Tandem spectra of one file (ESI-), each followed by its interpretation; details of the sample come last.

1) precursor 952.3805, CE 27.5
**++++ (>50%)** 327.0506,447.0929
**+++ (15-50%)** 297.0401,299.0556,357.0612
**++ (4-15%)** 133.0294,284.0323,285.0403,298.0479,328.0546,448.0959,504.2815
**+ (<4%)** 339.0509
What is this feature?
Unassigned.

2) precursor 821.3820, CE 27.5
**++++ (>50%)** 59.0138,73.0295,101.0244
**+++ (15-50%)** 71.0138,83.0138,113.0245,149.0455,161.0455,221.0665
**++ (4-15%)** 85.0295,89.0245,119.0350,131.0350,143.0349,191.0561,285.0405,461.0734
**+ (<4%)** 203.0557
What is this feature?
C38H61O19-; most likely C38H62O19 as [M-H]-. No structure assigned. Likely class: Prenol lipids. Confidence 0.95.
Fragment ions: 59.0138 C2H3O2-; 71.0138 C3H3O2-; 73.0295 C3H5O2-; 83.0138 C4H3O2-; 85.0295 C4H5O2-; 89.0245 C3H5O3-; 101.0244 C4H5O3-; 113.0245 C5H5O3-; 119.0350 C4H7O4-; 131.0350 C5H7O4-; 143.0349 C6H7O4-; 149.0455 C5H9O5-; 161.0455 C6H9O5-; 191.0561 C7H11O6-; 221.0665 C8H13O7-; 285.0405 C15H9O6-

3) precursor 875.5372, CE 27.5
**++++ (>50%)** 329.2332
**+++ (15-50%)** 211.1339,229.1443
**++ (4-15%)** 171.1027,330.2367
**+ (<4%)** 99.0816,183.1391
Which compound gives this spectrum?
Unknown.

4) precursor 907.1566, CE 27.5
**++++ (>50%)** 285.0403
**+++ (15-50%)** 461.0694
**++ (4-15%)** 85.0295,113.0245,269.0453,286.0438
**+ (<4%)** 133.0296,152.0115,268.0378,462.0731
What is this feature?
Unassigned.

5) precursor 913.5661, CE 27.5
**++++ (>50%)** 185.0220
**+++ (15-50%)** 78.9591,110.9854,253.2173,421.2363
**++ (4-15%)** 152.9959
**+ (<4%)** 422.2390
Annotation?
No confident match or formula.

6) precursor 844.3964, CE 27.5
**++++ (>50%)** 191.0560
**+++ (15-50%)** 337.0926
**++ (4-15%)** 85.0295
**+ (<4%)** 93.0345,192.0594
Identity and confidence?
No confident match or formula.

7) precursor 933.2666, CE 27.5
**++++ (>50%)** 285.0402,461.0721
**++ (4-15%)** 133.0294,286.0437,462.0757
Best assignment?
No confident match or formula.

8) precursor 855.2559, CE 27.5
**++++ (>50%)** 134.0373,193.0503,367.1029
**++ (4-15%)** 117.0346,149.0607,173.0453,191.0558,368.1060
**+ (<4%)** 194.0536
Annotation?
Unknown.

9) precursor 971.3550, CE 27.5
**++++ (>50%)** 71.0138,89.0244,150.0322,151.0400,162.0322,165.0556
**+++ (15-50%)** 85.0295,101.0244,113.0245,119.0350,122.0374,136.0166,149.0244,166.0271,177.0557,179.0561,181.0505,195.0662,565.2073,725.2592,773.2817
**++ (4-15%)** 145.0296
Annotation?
C48H59O21-; most likely C48H60O21 as [M-H]-. No structure assigned. Likely class: Lignan glycosides. Confidence 0.95.
Ranked candidates for C48H60O21 [M-H]-: COc1cc(C(O)C(CO)Oc2c(OC)cc(C3OCC4C(c5cc(OC)c(OC(COC6OC(CO)C(O)C(O)C6O)C(O)c6ccc(O)c(OC)c6)c(OC)c5)OCC34)cc2OC)ccc1O (in silico) 0.10; COc1cc(C(O)C(CO)Oc2c(OC)cc(C3OCC4C(c5cc(OC)c(OC(CO)C(OC6OC(CO)C(O)C(O)C6O)c6ccc(O)c(OC)c6)c(OC)c5)OCC34)cc2OC)ccc1O (in silico) 0.03; not listed 0.87
Fragment ions: 71.0138 C3H3O2-; 85.0295 C4H5O2-; 89.0244 C3H5O3-; 101.0244 C4H5O3-; 113.0245 C5H5O3-; 119.0350 C4H7O4-; 122.0374 C7H6O2-•; 136.0166 C7H4O3-•; 145.0296 C9H5O2-; 149.0244 C8H5O3-; 150.0322 C8H6O3-•; 151.0400 C8H7O3-; 162.0322 C9H6O3-•; 165.0556 C9H9O3-; 166.0271 C8H6O4-•; 177.0557 C10H9O3-; 179.0561 C6H11O6-; 181.0505 C9H9O4-; 195.0662 C10H11O4-; 773.2817 C42H45O14-

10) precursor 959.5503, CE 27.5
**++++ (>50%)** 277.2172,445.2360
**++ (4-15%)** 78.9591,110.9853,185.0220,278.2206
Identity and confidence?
Not annotated.

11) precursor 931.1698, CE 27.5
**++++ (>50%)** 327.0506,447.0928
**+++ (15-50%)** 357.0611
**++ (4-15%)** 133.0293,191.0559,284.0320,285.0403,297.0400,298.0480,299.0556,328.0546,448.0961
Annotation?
No confident match or formula.

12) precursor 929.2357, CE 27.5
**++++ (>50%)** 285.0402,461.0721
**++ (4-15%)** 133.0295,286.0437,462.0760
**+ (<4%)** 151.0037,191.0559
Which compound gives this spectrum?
Unknown.

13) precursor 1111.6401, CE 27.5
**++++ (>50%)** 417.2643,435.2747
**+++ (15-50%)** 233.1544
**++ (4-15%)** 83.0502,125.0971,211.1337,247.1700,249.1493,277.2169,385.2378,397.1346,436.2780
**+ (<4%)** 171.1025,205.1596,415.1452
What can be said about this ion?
Unknown.

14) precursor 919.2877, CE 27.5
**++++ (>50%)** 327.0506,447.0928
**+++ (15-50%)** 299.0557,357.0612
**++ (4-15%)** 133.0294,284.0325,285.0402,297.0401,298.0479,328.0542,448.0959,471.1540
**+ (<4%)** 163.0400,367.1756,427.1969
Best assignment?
Not annotated.

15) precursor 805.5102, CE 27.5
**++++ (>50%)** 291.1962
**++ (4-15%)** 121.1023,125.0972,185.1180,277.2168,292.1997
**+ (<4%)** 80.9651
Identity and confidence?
No annotation.

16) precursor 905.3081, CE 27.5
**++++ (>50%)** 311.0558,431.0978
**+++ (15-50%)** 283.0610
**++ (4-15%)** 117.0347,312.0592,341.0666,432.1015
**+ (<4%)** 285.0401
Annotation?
Not annotated.

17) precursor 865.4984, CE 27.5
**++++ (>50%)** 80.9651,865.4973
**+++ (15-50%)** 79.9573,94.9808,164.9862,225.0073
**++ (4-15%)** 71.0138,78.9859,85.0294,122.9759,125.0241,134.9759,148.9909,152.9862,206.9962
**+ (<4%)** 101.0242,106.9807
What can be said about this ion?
Not annotated.

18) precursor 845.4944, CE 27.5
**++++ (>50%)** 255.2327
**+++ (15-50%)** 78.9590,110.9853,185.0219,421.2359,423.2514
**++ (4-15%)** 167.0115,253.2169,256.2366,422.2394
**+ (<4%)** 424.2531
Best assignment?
Not annotated.

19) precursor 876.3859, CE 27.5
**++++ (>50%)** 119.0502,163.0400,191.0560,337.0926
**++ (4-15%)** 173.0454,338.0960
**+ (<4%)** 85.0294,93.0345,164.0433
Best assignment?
No annotation.

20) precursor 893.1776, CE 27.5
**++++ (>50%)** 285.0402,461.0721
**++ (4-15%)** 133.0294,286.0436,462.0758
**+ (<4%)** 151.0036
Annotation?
Not annotated.

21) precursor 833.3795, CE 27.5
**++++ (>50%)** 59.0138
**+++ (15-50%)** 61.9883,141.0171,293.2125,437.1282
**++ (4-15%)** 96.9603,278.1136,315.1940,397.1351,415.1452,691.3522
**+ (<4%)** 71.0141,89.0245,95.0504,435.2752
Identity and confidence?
Unknown.

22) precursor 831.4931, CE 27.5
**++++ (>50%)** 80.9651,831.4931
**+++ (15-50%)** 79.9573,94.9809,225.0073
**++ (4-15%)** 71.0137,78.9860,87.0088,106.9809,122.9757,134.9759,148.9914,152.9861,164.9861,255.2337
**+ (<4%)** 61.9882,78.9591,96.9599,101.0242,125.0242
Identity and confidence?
Not annotated.

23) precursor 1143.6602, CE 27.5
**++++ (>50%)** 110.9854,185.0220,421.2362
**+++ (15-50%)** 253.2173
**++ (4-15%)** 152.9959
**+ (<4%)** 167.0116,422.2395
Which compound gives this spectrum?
Not annotated.

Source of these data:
Source given for the study: Broussonetia papyrifera
MS platform: Q Exactive
Project: Reference metabolome of Broussonetia papyrifera, several tissues, redundant spectra removed
